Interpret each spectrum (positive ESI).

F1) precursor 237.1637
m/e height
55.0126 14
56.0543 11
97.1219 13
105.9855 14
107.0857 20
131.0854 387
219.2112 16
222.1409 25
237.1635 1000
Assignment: The ion is C18H21+. Retention time: 5.6 min. Collision energy 21.
Peaks: 107.0857 = C8H11+; 131.0854 = C10H11+; 237.1635 = precursor

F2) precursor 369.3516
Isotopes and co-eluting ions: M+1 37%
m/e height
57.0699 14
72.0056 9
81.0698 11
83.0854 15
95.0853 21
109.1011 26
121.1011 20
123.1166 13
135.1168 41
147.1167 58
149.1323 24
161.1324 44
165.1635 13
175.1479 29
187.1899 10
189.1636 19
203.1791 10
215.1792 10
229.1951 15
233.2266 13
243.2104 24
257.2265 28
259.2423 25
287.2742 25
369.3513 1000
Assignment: The ion is C27H45+. Retention time: 6.0 min. Collision energy 21.
Peaks: 57.0699 = C4H9+; 81.0698 = C6H9+; 83.0854 = C6H11+; 95.0853 = C7H11+; 109.1011 = C8H13+; 121.1011 = C9H13+; 123.1166 = C9H15+; 135.1168 = C10H15+; 147.1167 = C11H15+; 149.1323 = C11H17+; 161.1324 = C12H17+; 165.1635 = C12H21+; 175.1479 = C13H19+; 189.1636 = C14H21+; 203.1791 = C15H23+; 215.1792 = C16H23+; 229.1951 = C17H25+; 233.2266 = C17H29+; 243.2104 = C18H27+; 257.2265 = C19H29+; 259.2423 = C19H31+; 287.2742 = C21H35+; 369.3513 = precursor

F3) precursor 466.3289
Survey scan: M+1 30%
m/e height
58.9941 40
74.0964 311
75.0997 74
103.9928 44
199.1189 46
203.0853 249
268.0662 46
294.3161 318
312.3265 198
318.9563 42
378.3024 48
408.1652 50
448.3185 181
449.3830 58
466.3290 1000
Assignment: The ion is C23H49NO6P+. Retention time: 5.4 min. Collision energy 21.
Structure candidates for C23H48NO6P [M+H]+, most likely first: 0.07 CCCCCCCCC=CCCCCCCCCNCCOP(=O)(O)OCC(O)CO (in silico); 0.05 CCCCCCCCC=CCCCCCCCCC(CN)OP(=O)(O)OCC(O)CO; 0.88 other
Peaks: 74.0964 = C4H12N+; 294.3161 = C20H40N+; 312.3265 = C20H42NO+; 448.3185 = C23H47NO5P+; 466.3290 = precursor

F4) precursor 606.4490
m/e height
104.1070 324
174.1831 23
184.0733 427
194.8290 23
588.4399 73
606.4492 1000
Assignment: Lipid: LPC 24:1 (C32H64NO7P, [M+H]+). The chain is known only by its carbons and double bonds. Retention time: 6.0 min. Collision energy 21.
Peaks: 104.1070 = C5H14NO+; 184.0733 = C5H15NO4P+; 588.4399 = C32H63NO6P+; 606.4492 = precursor

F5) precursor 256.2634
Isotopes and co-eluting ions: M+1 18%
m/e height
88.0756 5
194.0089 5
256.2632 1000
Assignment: The ion is C16H34NO+. Possibly formed in the source. Retention time: 5.3 min. Collision energy 21.
Peaks: 88.0756 = C4H10NO+; 256.2632 = precursor

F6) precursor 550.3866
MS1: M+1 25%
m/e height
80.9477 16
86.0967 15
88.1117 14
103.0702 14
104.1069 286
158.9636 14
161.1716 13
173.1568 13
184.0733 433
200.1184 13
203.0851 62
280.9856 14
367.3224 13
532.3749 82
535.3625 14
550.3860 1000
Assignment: lysophosphatidylcholine; LPC 20:1; C28H56NO7P; [M+H]+. Retention time: 5.3 min. Collision energy 21.
Peaks: 104.1069 = C5H14NO+; 184.0733 = C5H15NO4P+; 203.0851 = C16H11+; 532.3749 = C28H55NO6P+; 550.3860 = precursor

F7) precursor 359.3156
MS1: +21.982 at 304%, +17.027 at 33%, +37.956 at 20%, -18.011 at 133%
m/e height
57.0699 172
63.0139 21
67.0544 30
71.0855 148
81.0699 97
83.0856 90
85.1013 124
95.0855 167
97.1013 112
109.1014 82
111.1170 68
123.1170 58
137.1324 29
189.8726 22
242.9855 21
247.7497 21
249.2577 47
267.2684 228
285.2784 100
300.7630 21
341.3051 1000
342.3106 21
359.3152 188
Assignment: Level 3: C21H42O4 | [M+H]+ | MG 18:0 or isomer. The spectrum gives chain length, not branching or attachment site. Retention time: 5.6 min. Collision energy 21.
Peaks: 57.0699 = C4H9+; 67.0544 = C5H7+; 71.0855 = C5H11+; 81.0699 = C6H9+; 83.0856 = C6H11+; 85.1013 = C6H13+; 95.0855 = C7H11+; 97.1013 = C7H13+; 109.1014 = C8H13+; 111.1170 = C8H15+; 123.1170 = C9H15+; 137.1324 = C10H17+; 249.2577 = C18H33+; 267.2684 = C18H35O+; 285.2784 = C18H37O2+; 341.3051 = C21H41O3+; 359.3152 = precursor

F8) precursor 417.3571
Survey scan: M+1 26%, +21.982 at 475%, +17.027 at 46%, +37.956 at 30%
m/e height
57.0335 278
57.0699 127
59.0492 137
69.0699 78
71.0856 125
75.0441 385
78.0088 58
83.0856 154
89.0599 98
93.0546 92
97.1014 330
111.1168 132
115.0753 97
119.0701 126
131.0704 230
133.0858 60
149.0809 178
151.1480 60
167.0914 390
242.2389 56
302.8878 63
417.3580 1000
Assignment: C24H49O5+; most likely C24H48O5 as [M+H]+. No structure assigned. Class: Glycerolipids. Retention time: 5.4 min. Collision energy 21.
Structure candidates for C24H48O5 [M+H]+, most likely first: 0.44 CCCCCCCCC=CCCCCCCCCOCC(O)COCC(O)CO; 0.12 CCCCCCCCC=CCCCCCCCCOC(CO)COCC(O)CO; 0.44 other
Peaks: 57.0335 = C3H5O+; 57.0699 = C4H9+; 59.0492 = C3H7O+; 69.0699 = C5H9+; 71.0856 = C5H11+; 75.0441 = C3H7O2+; 83.0856 = C6H11+; 93.0546 = C3H9O3+; 97.1014 = C7H13+; 111.1168 = C8H15+; 115.0753 = C6H11O2+; 119.0701 = C5H11O3+; 131.0704 = C6H11O3+; 149.0809 = C6H13O4+; 151.1480 = C11H19+; 167.0914 = C6H15O5+; 417.3580 = precursor

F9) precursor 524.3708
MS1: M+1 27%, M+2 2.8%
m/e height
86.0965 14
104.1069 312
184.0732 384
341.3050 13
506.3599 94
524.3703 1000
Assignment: LPC 18:0, C26H54NO7P, [M+H]+; lysophosphatidylcholine by its class-specific fragments. The spectrum gives chain length, not branching or attachment site. Retention time: 5.3 min. Collision energy 21.
Peaks: 104.1069 = C5H14NO+; 184.0732 = C5H15NO4P+; 506.3599 = C26H53NO6P+; 524.3703 = precursor

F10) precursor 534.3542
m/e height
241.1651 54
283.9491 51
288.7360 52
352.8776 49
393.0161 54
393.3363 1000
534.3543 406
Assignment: Fragments are those of a lysophosphatidylethanolamine. Mass fits LPE 22:2, C27H52NO7P, as [M+H]+. Double-bond position and branching are not determined. Retention time: 5.3 min. Collision energy 21.
Peaks: 393.3363 = C25H45O3+; 534.3543 = precursor

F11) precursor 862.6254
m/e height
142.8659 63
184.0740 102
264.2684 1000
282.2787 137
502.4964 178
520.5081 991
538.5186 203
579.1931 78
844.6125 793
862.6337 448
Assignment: C46H88NO13+; most likely C46H87NO13 as [M+H]+. No structure assigned. Retention time: 6.0 min. Collision energy 21.
Peaks: 264.2684 = C18H34N+; 282.2787 = C18H36NO+; 520.5081 = C34H66NO2+; 538.5186 = C34H68NO3+; 844.6125 = C46H86NO12+; 862.6337 = precursor

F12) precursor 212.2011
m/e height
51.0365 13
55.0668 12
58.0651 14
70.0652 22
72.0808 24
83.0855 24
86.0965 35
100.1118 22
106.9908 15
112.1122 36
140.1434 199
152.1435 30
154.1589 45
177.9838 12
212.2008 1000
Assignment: The ion is C13H26NO+. Retention time: 5.5 min. Collision energy 21.
Peaks: 58.0651 = C3H8N+; 70.0652 = C4H8N+; 72.0808 = C4H10N+; 83.0855 = C6H11+; 86.0965 = C5H12N+; 100.1118 = C6H14N+; 112.1122 = C7H14N+; 140.1434 = C9H18N+; 152.1435 = C10H18N+; 154.1589 = C10H20N+; 212.2008 = precursor

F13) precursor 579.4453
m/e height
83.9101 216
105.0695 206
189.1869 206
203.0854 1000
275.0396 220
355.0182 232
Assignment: Not annotated. Retention time: 5.9 min. Collision energy 21.

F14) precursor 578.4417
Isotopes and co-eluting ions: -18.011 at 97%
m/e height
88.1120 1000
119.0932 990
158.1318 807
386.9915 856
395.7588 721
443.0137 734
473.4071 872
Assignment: No annotation. Retention time: 5.9 min. Collision energy 21.

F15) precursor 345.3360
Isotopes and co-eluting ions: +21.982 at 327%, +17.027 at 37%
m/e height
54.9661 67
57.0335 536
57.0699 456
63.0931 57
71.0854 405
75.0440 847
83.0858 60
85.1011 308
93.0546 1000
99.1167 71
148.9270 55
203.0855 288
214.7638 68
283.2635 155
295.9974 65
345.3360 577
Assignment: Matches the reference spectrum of MG O-18:0: C21H44O3, ion [M+H]+. Retention time: 6.0 min. Collision energy 21.
Peaks: 57.0335 = C3H5O+; 57.0699 = C4H9+; 71.0854 = C5H11+; 75.0440 = C3H7O2+; 83.0858 = C6H11+; 85.1011 = C6H13+; 93.0546 = C3H9O3+; 99.1167 = C7H15+; 345.3360 = precursor

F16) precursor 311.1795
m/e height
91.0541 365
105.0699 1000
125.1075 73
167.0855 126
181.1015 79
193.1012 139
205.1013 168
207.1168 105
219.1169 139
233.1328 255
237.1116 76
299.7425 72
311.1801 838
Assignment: Level 4: C24H23+. Retention time: 5.4 min. Collision energy 21.
Peaks: 91.0541 = C7H7+; 105.0699 = C8H9+; 167.0855 = C13H11+; 181.1015 = C14H13+; 193.1012 = C15H13+; 205.1013 = C16H13+; 207.1168 = C16H15+; 219.1169 = C17H15+; 233.1328 = C18H17+; 311.1801 = precursor

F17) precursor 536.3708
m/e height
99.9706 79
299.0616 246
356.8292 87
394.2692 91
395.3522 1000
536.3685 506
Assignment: lysophosphatidylethanolamine; LPE 22:1; C27H54NO7P; [M+H]+. The chain is known only by its carbons and double bonds. Retention time: 5.6 min. Collision energy 21.
Peaks: 395.3522 = C25H47O3+; 536.3685 = precursor

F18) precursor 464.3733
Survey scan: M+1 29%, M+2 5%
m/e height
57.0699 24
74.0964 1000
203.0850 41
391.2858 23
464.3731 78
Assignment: Best ion formula, uncertain: C28H50NO4+. Retention time: 6.0 min. Collision energy 21.
Peaks: 74.0964 = C4H12N+; 464.3731 = precursor

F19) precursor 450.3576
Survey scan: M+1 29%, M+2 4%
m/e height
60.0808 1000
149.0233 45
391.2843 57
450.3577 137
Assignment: The ion is C27H48NO4+. Retention time: 5.8 min. Collision energy 21.
Peaks: 60.0808 = C3H10N+; 149.0233 = C8H5O3+; 391.2843 = C24H39O4+; 450.3577 = precursor

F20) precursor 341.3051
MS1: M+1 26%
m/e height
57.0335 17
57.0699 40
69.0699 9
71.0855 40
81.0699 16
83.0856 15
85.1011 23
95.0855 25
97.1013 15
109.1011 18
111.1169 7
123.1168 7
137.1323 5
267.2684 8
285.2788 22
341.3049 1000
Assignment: The ion is C21H41O3+. Retention time: 5.6 min. Collision energy 21.
Peaks: 57.0335 = C3H5O+; 57.0699 = C4H9+; 69.0699 = C5H9+; 71.0855 = C5H11+; 81.0699 = C6H9+; 83.0856 = C6H11+; 85.1011 = C6H13+; 95.0855 = C7H11+; 97.1013 = C7H13+; 109.1011 = C8H13+; 111.1169 = C8H15+; 123.1168 = C9H15+; 137.1323 = C10H17+; 267.2684 = C18H35O+; 285.2788 = C18H37O2+; 341.3049 = precursor

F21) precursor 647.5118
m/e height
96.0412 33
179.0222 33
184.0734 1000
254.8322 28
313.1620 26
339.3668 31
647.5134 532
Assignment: Level 3: SM 30:1;O2 | C35H71N2O6P | [M+H]+. Retention time: 6.0 min. Collision energy 21.
Peaks: 184.0734 = C5H15NO4P+; 647.5134 = precursor

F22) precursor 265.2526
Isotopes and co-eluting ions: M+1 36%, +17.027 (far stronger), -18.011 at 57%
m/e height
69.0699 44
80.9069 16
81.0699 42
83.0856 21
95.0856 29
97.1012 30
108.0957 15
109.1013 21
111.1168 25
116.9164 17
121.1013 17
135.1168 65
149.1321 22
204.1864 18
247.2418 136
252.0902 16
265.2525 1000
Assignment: The ion is C18H33O+. Class: Fatty Acyls. Retention time: 5.2 min. Collision energy 21.
Peaks: 69.0699 = C5H9+; 81.0699 = C6H9+; 83.0856 = C6H11+; 95.0856 = C7H11+; 97.1012 = C7H13+; 109.1013 = C8H13+; 111.1168 = C8H15+; 121.1013 = C9H13+; 135.1168 = C10H15+; 149.1321 = C11H17+; 204.1864 = C15H24+•; 247.2418 = C18H31+; 265.2525 = precursor

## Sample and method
Source: Homo sapiens; human cytomegalovirus
Acquired on: Thermo Orbitrap Exploris 240
This injection: time: 72 hours post infection; material: cultured primary fibroblast cells; method: positive mode, reversed phase C18; treatment: HCMV infection with vehicle (water); strain: primary human foreskin fibroblasts (HFF); sample source: Primary human fibroblast cells (HFF)
Study: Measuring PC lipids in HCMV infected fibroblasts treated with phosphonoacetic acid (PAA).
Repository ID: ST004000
